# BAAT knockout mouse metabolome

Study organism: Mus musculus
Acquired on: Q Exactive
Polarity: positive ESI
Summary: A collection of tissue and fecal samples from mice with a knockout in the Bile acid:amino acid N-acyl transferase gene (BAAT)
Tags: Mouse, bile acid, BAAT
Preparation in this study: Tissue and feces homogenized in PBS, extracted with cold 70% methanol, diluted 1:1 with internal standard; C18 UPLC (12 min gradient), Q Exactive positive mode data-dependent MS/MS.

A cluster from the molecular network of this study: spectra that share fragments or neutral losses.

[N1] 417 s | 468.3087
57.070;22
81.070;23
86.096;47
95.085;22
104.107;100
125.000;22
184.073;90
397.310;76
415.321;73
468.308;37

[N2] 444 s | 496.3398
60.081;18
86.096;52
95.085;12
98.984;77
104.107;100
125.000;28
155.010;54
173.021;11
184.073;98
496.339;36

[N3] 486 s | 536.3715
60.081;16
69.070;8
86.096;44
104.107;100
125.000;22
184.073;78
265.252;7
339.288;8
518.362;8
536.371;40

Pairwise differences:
N2 to N3: +40.032, +C3H4
N1 to N3: +68.063, +C5H8

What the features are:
N3: Level 3: LPC 19:1 | C27H54NO7P | [M+H]+. Double-bond position and branching are not determined.
N2: Level 3: LPC 16:0 | C24H50NO7P | [M+H]+.
N1: Peaks explained: 184.073 C5H15NO4P+, 104.107 C5H14NO+, 95.085 C7H11+, 86.096 C5H12N+, 81.070 C6H9+, 57.070 C4H9+. Fragments are those of a lysophosphatidylcholine. Mass fits LPC 14:0, C22H46NO7P, as [M+H]+.
